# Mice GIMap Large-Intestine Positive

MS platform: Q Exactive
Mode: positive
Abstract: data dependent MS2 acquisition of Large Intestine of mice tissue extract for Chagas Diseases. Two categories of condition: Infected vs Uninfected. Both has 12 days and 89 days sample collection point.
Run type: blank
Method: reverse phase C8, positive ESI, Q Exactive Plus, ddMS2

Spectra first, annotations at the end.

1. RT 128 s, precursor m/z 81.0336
51.023/4(C4H3+ (loss of CH2O)) 53.039/77(C4H5+ (loss of CO)) 62.929/6 62.990/30 79.054/37 81.034/100(C5H5O+ precursor)
2. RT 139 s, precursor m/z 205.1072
55.018/3 55.935/2 67.054/7(C5H7+ (loss of C4H10O5)) 69.034/2 79.054/16(C6H7+ (loss of C3H10O5)) 81.033/3 81.070/22(C6H9+ (loss of C3H8O5)) 91.054/3 93.070/2 95.086/47(C7H11+ (loss of C2H6O5)) 97.065/4 99.044/2 105.070/17(C8H9+ (loss of CH8O5)) 107.086/2 109.029/2 120.081/6 123.080/100(C8H11O+ (loss of CH6O4)) 125.060/3 128.951/2 133.065/3 141.091/12(C8H13O2+ (loss of CH2O2 + H2O)) 151.075/41(C9H11O2+ (loss of 3 H2O)) 159.081/2 160.075/3 163.940/4 169.086/27(C9H13O3+ (loss of 2 H2O)) 176.933/3 177.102/3 187.097/22(C9H15O4+ (loss of H2O)) 194.944/8
3. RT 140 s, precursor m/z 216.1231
55.055/6(C4H7+ (loss of C6H11NO4)) 56.965/7 57.070/5(C4H9+ (loss of C6H9NO4)) 67.055/6(C5H7+ (loss of C5H11NO4)) 68.050/7 69.034/5(C4H5O+ (loss of C6H13NO3)) 72.081/10 72.937/6 79.054/11(C6H7+ (loss of C4H11NO4)) 84.959/13 85.029/5(C4H5O2+ (loss of C6H13NO2)) 86.060/8 86.097/7 88.039/7 89.964/6 91.054/17(C7H7+ (loss of C3H11NO4)) 93.070/37(C7H9+ (loss of C3H9NO4)) 95.086/7(C7H11+ (loss of C3H7NO4)) 98.975/10 107.049/10(C7H7O+ (loss of C3H11NO3)) 107.086/9(C8H11+ (loss of C2H7NO4)) 110.976/5 117.070/14(C9H9+ (loss of CH9NO4)) 121.065/6(C8H9O+ (loss of C2H9NO3)) 125.096/8(C8H13O+ (loss of C2H5NO3)) 135.080/49(C9H11O+ (loss of CH7NO3)) 153.091/26(C9H13O2+ (loss of CH5NO2)) 163.075/33(C10H11O2+ (loss of 2 H2O + NH3)) 170.118/6(C9H16NO2+ (loss of CH2O2)) 171.102/6(C9H15O3+ (loss of CH3NO)) 172.043/7 181.086/16(C10H13O3+ (loss of H2O + NH3)) 192.949/8 198.044/5 199.097/100(C10H15O4+ (loss of NH3)) 216.123/17(C10H18NO4+ precursor)
4. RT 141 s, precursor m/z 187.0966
55.018/3 55.055/4(C4H7+ (loss of C5H8O4)) 55.935/8 67.054/10(C5H7+ (loss of C4H8O4)) 70.065/4 71.024/2 79.054/21(C6H7+ (loss of C3H8O4)) 81.070/30(C6H9+ (loss of C3H6O4)) 83.086/3 88.022/9 90.948/3 93.070/3 95.086/62(C7H11+ (loss of C2H4O4)) 97.065/5(C6H9O+ (loss of C3H6O3)) 105.070/17(C8H9+ (loss of CH6O4)) 105.935/3 109.065/2 116.952/3 118.943/2 118.968/2 119.975/2 123.080/100(C8H11O+ (loss of CH2O2 + H2O)) 125.060/3 128.951/4 133.065/2 141.091/11(C8H13O2+ (loss of CH2O2)) 151.075/28(C9H11O2+ (loss of 2 H2O)) 163.940/5 169.086/13(C9H13O3+ (loss of H2O)) 170.118/3 187.097/5(C9H15O4+ precursor)
5. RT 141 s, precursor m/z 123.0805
53.039/9(C4H5+ (loss of C4H6O)) 55.018/4 55.055/4(C4H7+ (loss of C4H4O)) 67.054/26(C5H7+ (loss of C3H4O)) 79.054/17(C6H7+ (loss of C2H4O)) 80.050/18 81.034/3 81.070/19(C6H9+ (loss of C2H2O)) 93.070/5(C7H9+ (loss of CH2O)) 95.049/100(C6H7O+ (loss of C2H4)) 95.085/27(C7H11+ (loss of CO)) 96.044/19 105.045/3 105.070/4 123.080/55(C8H11O+ precursor)
6. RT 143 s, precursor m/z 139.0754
53.039/3 55.018/100(C3H3O+ (loss of C5H8O)) 55.055/38(C4H7+ (loss of C4H4O2)) 56.050/8 56.965/6 67.054/12(C5H7+ (loss of C3H4O2)) 69.034/5(C4H5O+ (loss of C4H6O)) 69.045/7 69.070/7(C5H9+ (loss of C3H2O2)) 70.065/11 79.054/9(C6H7+ (loss of C2H4O2)) 79.949/6 82.053/15 83.049/7(C5H7O+ (loss of C3H4O)) 83.060/3 83.086/38(C6H11+ (loss of C2O2)) 91.054/11(C7H7+ (loss of CH4O2)) 93.045/4 93.070/32(C7H9+ (loss of CH2O2)) 94.065/4 95.049/15(C6H7O+ (loss of C2H4O)) 95.085/6(C7H11+ (loss of CO2)) 96.068/4 96.081/4 97.065/21(C6H9O+ (loss of C2H2O)) 98.096/3 111.044/6(C6H7O2+ (loss of C2H4)) 111.055/8 111.081/40(C7H11O+ (loss of CO)) 111.091/5 112.039/5 115.970/15 121.040/4 121.065/9(C8H9O+ (loss of H2O)) 122.060/4 139.075/23(C8H11O2+ precursor)
7. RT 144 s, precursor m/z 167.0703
55.018/81(C3H3O+ (loss of C6H8O2)) 55.055/21(C4H7+ (loss of C5H4O3)) 67.054/7(C5H7+ (loss of C4H4O3)) 69.045/2 69.070/4(C5H9+ (loss of C4H2O3)) 79.054/7(C6H7+ (loss of C3H4O3)) 81.070/4 83.049/4(C5H7O+ (loss of C4H4O2)) 83.086/45(C6H11+ (loss of C3O3)) 84.960/45 85.065/3 91.054/8(C7H7+ (loss of C2H4O3)) 93.070/39(C7H9+ (loss of C2H2O3)) 95.049/7(C6H7O+ (loss of C3H4O2)) 95.086/5(C7H11+ (loss of C2O3)) 97.065/4(C6H9O+ (loss of C3H2O2)) 102.970/5 107.049/2 107.085/6 109.065/6(C7H9O+ (loss of C2H2O2)) 111.044/4(C6H7O2+ (loss of C3H4O)) 111.080/100(C7H11O+ (loss of C2O2)) 121.065/7(C8H9O+ (loss of CH2O2)) 121.101/3 121.966/2 124.051/5 125.071/3 139.075/94(C8H11O2+ (loss of CO)) 149.096/2 167.070/5(C9H11O3+ precursor)
8. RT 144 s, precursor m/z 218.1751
55.055/3 60.045/100(C2H6NO+ (loss of C9H18O2)) 83.049/4(C5H7O+ (loss of C6H17NO2)) 83.086/2 86.060/8(C4H8NO+ (loss of C7H16O2)) 88.039/5(C3H6NO2+ (loss of C8H18O)) 95.086/3 99.044/6(C5H7O2+ (loss of C6H17NO)) 100.039/3 100.076/3 142.123/3 158.118/3 160.133/12(C8H18NO2+ (loss of C3H6O)) 165.091/3 172.116/2 182.154/2 183.102/14 194.944/3 200.165/2 218.175/15(C11H24NO3+ precursor)
9. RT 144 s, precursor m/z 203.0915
55.018/13(C3H3O+ (loss of C6H12O4)) 55.055/6(C4H7+ (loss of C5H8O5)) 67.054/8(C5H7+ (loss of C4H8O5)) 77.005/7 79.054/5(C6H7+ (loss of C3H8O5)) 81.070/2 83.086/10(C6H11+ (loss of C3H4O5)) 91.054/3 93.070/26(C7H9+ (loss of C2H6O5)) 95.016/13 95.086/2 97.065/3 109.101/3 111.044/2 111.080/30(C7H11O+ (loss of C2H4O4)) 121.065/7(C8H9O+ (loss of CH6O4)) 139.075/100(C8H11O2+ (loss of CH2O2 + H2O)) 167.070/31(C9H11O3+ (loss of 2 H2O)) 185.068/3 185.097/4
10. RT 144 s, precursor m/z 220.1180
55.018/6(C3H3O+ (loss of C6H15NO4)) 55.055/2 60.045/2 79.054/3 83.086/7(C6H11+ (loss of C3H7NO5)) 93.070/19(C7H9+ (loss of C2H9NO5)) 111.080/24(C7H11O+ (loss of C2H7NO4)) 121.065/6(C8H9O+ (loss of CH9NO4)) 139.075/100(C8H11O2+ (loss of CH7NO3)) 167.070/74(C9H11O3+ (loss of 2 H2O + NH3)) 185.081/10(C9H13O4+ (loss of H2O + NH3)) 202.122/4
11. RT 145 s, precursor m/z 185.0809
55.018/22(C3H3O+ (loss of C6H10O3)) 55.055/8(C4H7+ (loss of C5H6O4)) 67.054/5(C5H7+ (loss of C4H6O4)) 69.070/3 79.054/8(C6H7+ (loss of C3H6O4)) 81.070/3 83.049/2 83.086/14(C6H11+ (loss of C3H2O4)) 84.960/4 85.065/3 86.096/2 91.054/5(C7H7+ (loss of C2H6O4)) 93.070/35(C7H9+ (loss of C2H4O4)) 95.016/2 95.049/3 95.060/5 95.086/5(C7H11+ (loss of C2H2O4)) 97.065/5(C6H9O+ (loss of C3H4O3)) 107.086/3 109.065/3 111.044/6(C6H7O2+ (loss of C3H6O2)) 111.080/40(C7H11O+ (loss of C2H2O3)) 114.956/3 121.065/12(C8H9O+ (loss of CH2O2 + H2O)) 121.101/3 139.075/100(C8H11O2+ (loss of CH2O2)) 149.060/2 167.070/17(C9H11O3+ (loss of H2O)) 167.106/3 167.118/2
12. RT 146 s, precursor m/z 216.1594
55.055/6(C4H7+ (loss of C7H15NO3)) 56.050/9(C3H6N+ (loss of C8H16O3)) 67.054/2 69.070/2 79.054/2 81.070/4(C6H9+ (loss of C5H13NO3)) 93.070/2 95.086/31(C7H11+ (loss of C4H11NO3)) 97.101/14(C7H13+ (loss of C4H9NO3)) 112.112/4 122.096/4(C8H12N+ (loss of C3H10O3)) 123.080/5(C8H11O+ (loss of C3H11NO2)) 140.107/41(C8H14NO+ (loss of C3H8O2)) 158.118/100(C8H16NO2+ (loss of C3H6O)) 216.160/8(C11H22NO3+ precursor)
13. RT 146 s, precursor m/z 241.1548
55.018/2(C3H3O+ (loss of C9H18N2O2)) 55.055/4(C4H7+ (loss of C8H14N2O3)) 67.054/6(C5H7+ (loss of C7H14N2O3)) 69.045/56(C3H5N2+ (loss of C9H16O3)) 69.070/3(C5H9+ (loss of C7H12N2O3)) 71.049/2 79.054/3(C6H7+ (loss of C6H14N2O3)) 81.034/2(C5H5O+ (loss of C7H16N2O2)) 81.045/5(C4H5N2+ (loss of C8H16O3)) 81.070/4(C6H9+ (loss of C6H12N2O3)) 83.060/6(C4H7N2+ (loss of C8H14O3)) 84.044/5(C4H6NO+ (loss of C8H15NO2)) 85.028/3(C4H5O2+ (loss of C8H16N2O)) 86.096/2(C5H12N+ (loss of C7H9NO3)) 91.054/3(C7H7+ (loss of C5H14N2O3)) 93.070/5(C7H9+ (loss of C5H12N2O3)) 95.050/3(C6H7O+ (loss of C6H14N2O2)) 95.060/16(C5H7N2+ (loss of C7H14O3)) 95.085/6(C7H11+ (loss of C5H10N2O3)) 96.068/2 97.065/2 107.049/2 109.076/2 109.101/3(C8H13+ (loss of C4H8N2O3)) 117.070/3(C9H9+ (loss of C3H12N2O3)) 121.076/3(C7H9N2+ (loss of C5H12O3)) 131.085/2 159.081/3(C11H11O+ (loss of CH10N2O2)) 177.090/3(C11H13O2+ (loss of CH8N2O)) 177.139/3(C11H17N2+ (loss of CH2O2 + H2O)) 195.150/4(C11H19N2O+ (loss of CH2O2)) 205.084/3 205.134/14(C12H17N2O+ (loss of 2 H2O)) 223.094/3 223.145/24(C12H19N2O2+ (loss of H2O)) 241.155/100(C12H21N2O3+ precursor)
14. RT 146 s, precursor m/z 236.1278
67.054/2(C5H7+ (loss of C8H11NO3)) 81.070/2(C6H9+ (loss of C7H9NO3)) 86.096/6(C5H12N+ (loss of C8H6O3)) 91.054/2(C7H7+ (loss of C6H11NO3)) 100.112/2(C6H14N+ (loss of C7H4O3)) 104.107/5(C5H14NO+ (loss of C8H4O2)) 108.044/5(C6H6NO+ (loss of C7H12O2)) 109.052/14(C6H7NO+•) 110.060/3(C6H8NO+ (loss of C7H10O2)) 113.060/4(C6H9O2+ (loss of C7H9NO)) 120.044/2(C7H6NO+ (loss of C6H12O2)) 120.081/4(C8H10N+ (loss of C5H8O3)) 122.060/6(C7H8NO+ (loss of C6H10O2)) 126.055/5(C6H8NO2+ (loss of C7H10O)) 134.060/7(C8H8NO+ (loss of C5H10O2)) 135.044/2(C8H7O2+ (loss of C5H11NO)) 136.076/3(C8H10NO+ (loss of C5H8O2)) 144.081/2(C10H10N+ (loss of C3H8O3)) 146.060/2(C9H8NO+ (loss of C4H10O2)) 148.076/2(C9H10NO+ (loss of C4H8O2)) 158.060/8(C10H8NO+ (loss of C3H10O2)) 172.075/2(C11H10NO+ (loss of C2H8O2)) 176.107/4(C11H14NO+ (loss of C2H4O2)) 184.074/3 189.881/3 190.086/13(C11H12NO2+ (loss of C2H6O)) 190.123/6(C12H16NO+ (loss of CH2O2)) 191.082/3 200.107/7(C13H14NO+ (loss of 2 H2O)) 206.117/3(C12H16NO2+ (loss of CH2O)) 212.897/2 213.010/2 218.082/11 218.117/32(C13H16NO2+ (loss of H2O)) 218.151/7 236.128/100(C13H18NO3+ precursor)
15. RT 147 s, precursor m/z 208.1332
72.081/2 84.960/1 93.057/8(C6H7N+•) 94.065/3(C6H8N+ (loss of C6H10O2)) 106.065/9(C7H8N+ (loss of C5H10O2)) 107.049/1 107.073/4 119.073/2 120.081/6(C8H10N+ (loss of C4H8O2)) 122.060/1 133.052/1 134.060/2 134.096/2 144.081/2 148.076/1 148.112/1 149.060/3(C9H9O2+ (loss of C3H9N)) 151.063/3 162.055/7 162.091/5(C10H12NO+ (loss of C2H6O)) 162.128/22(C11H16N+ (loss of CH2O2)) 163.062/2 172.112/3(C12H14N+ (loss of 2 H2O)) 190.087/4 190.123/56(C12H16NO+ (loss of H2O)) 208.133/100(C12H18NO2+ precursor)
16. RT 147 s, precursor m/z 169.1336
55.018/2 55.055/2 56.965/2 57.034/6(C3H5O+ (loss of C6H12N2)) 67.054/8(C5H7+ (loss of C4H10N2O)) 70.065/17(C4H8N+ (loss of C5H9NO)) 79.054/10(C6H7+ (loss of C3H10N2O)) 81.045/11(C4H5N2+ (loss of C5H12O)) 81.070/10(C6H9+ (loss of C3H8N2O)) 82.053/4 84.044/4(C4H6NO+ (loss of C5H11N)) 86.097/2 93.070/3 95.060/100(C5H7N2+ (loss of C4H10O)) 95.086/26(C7H11+ (loss of C2H6N2O)) 96.068/2 97.065/3 98.060/4(C5H8NO+ (loss of C4H9N)) 105.070/9(C8H9+ (loss of CH8N2O)) 109.065/9(C7H9O+ (loss of C2H8N2)) 109.076/2 123.080/39(C8H11O+ (loss of CH6N2)) 124.076/2 125.060/4 133.065/4 137.036/2 141.091/2 141.102/4 151.076/10 151.123/66(C9H15N2+ (loss of H2O)) 169.134/26(C9H17N2O+ precursor)
17. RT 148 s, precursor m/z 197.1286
55.055/3(C4H7+ (loss of C6H10N2O2)) 67.054/2 69.045/18(C3H5N2+ (loss of C7H12O2)) 69.070/2 70.065/4(C4H8N+ (loss of C6H9NO2)) 72.081/3(C4H10N+ (loss of C6H7NO2)) 79.054/1 81.045/28(C4H5N2+ (loss of C6H12O2)) 81.070/2 82.053/2 84.044/1 91.054/1 95.050/1 95.060/9(C5H7N2+ (loss of C5H10O2)) 95.086/2 105.070/1 109.076/2 137.107/3(C8H13N2+ (loss of C2H4O2)) 140.058/2 141.055/2 151.075/1 151.123/14(C9H15N2+ (loss of CH2O2)) 153.091/1 161.107/3(C10H13N2+ (loss of 2 H2O)) 179.118/61(C10H15N2O+ (loss of H2O)) 197.129/100(C10H17N2O2+ precursor)
18. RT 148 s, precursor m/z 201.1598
55.055/3(C4H7+ (loss of C6H14N2O2)) 67.054/3(C5H7+ (loss of C5H14N2O2)) 69.070/14(C5H9+ (loss of C5H12N2O2)) 71.049/1(C4H7O+ (loss of C6H14N2O)) 71.060/2(C3H7N2+ (loss of C7H14O2)) 75.055/4(C2H7N2O+ (loss of C8H14O)) 77.005/1 79.054/3(C6H7+ (loss of C4H14N2O2)) 81.045/6(C4H5N2+ (loss of C6H16O2)) 81.070/7(C6H9+ (loss of C4H12N2O2)) 83.049/3(C5H7O+ (loss of C5H14N2O)) 86.096/1(C5H12N+ (loss of C5H9NO2)) 91.054/1(C7H7+ (loss of C3H14N2O2)) 93.070/3(C7H9+ (loss of C3H12N2O2)) 95.016/4 95.060/2(C5H7N2+ (loss of C5H14O2)) 95.086/7(C7H11+ (loss of C3H10N2O2)) 99.055/2(C4H7N2O+ (loss of C6H14O)) 112.112/5(C7H14N+ (loss of C3H7NO2)) 114.128/2(C7H16N+ (loss of C3H5NO2)) 119.085/1(C9H11+ (loss of CH10N2O2)) 121.101/1(C9H13+ (loss of CH8N2O2)) 122.097/2(C8H12N+ (loss of C2H9NO2)) 127.112/1(C8H15O+ (loss of C2H6N2O)) 128.143/3(C8H18N+ (loss of C2H3NO2)) 137.096/1(C9H13O+ (loss of CH8N2O)) 138.128/4(C9H16N+ (loss of CH5NO2)) 139.112/7(C9H15O+ (loss of CH6N2O)) 139.123/6(C8H15N2+ (loss of C2H6O2)) 143.052/2 155.154/1(C9H19N2+ (loss of CH2O2)) 156.138/3(C9H18NO+ (loss of CH3NO)) 165.139/18(C10H17N2+ (loss of 2 H2O)) 183.084/3 183.149/19(C10H19N2O+ (loss of H2O)) 201.160/100(C10H21N2O2+ precursor)

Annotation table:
1 (81.0336): Composition C5H5O+; not identified further.
2 (205.1072): Ion C9H17O5+, likely [M+H]+ of C9H16O5; structure open.
Possible structures for C9H16O5 [M+H]+ (probability): 0.15 4-hydroxynonanedioic acid, O=C(O)CCCCC(O)CCC(=O)O | 0.08 3-hydroxynonanedioic acid, O=C(O)CCCCCC(O)CC(=O)O (in silico) | 0.07 2-hydroxynonanedioic acid, O=C(O)CCCCCCC(O)C(=O)O | 0.70 none of these
3 (216.1231): Ion C10H18NO4+, likely [M+NH4]+ of C10H14O4; structure open.
Possible structures for C10H14O4 [M+NH4]+ (probability): 0.05 5-[2-(5-oxooxolan-2-yl)ethyl]oxolan-2-one, O=C1CCC(CCC2CCC(=O)O2)O1 | 0.05 5-methyl-5-[(5-oxooxolan-2-yl)methyl]oxolan-2-one, CC1(CC2CCC(=O)O2)CCC(=O)O1 | 0.90 none of these
4 (187.0966): Composition C9H15O4+; not identified further. Possibly an in-source product of 2.
5 (123.0805): Composition C8H11O+; not identified further. May be an in-source fragment of 2.
6 (139.0754): Formula only (level 4): ion C8H11O2+; adduct uncertain. Co-elutes with 7, which gives this ion as a fragment: possibly formed in the source.
7 (167.0703): Composition C9H11O3+; not identified further. Co-elutes with 9, which gives this ion as a fragment: possibly formed in the source.
8 (218.1751): Composition C11H24NO3+; not identified further.
9 (203.0915): Ion C9H15O5+, likely [M+H]+ of C9H14O5; structure open.
10 (220.1180): Ion C9H18NO5+, likely [M+NH4]+ of C9H14O5; structure open.
Possible structures for C9H14O5 [M+NH4]+ (probability): 0.06 5-oxononanedioic acid, O=C(O)CCCC(=O)CCCC(=O)O | 0.05 4-oxononanedioic acid, O=C(O)CCCCC(=O)CCC(=O)O | 0.89 none of these
11 (185.0809): Ion C9H13O4+, likely [M+H]+ of C9H12O4; structure open.
12 (216.1594): Composition C11H22NO3+; not identified further.
13 (241.1548): Composition C12H21N2O3+; not identified further.
14 (236.1278): Composition C13H18NO3+; not identified further.
15 (208.1332): Composition C12H18NO2+; not identified further.
16 (169.1336): Composition C9H17N2O+; not identified further.
17 (197.1286): Composition C10H17N2O2+; not identified further.
18 (201.1598): Composition C10H21N2O2+; not identified further.
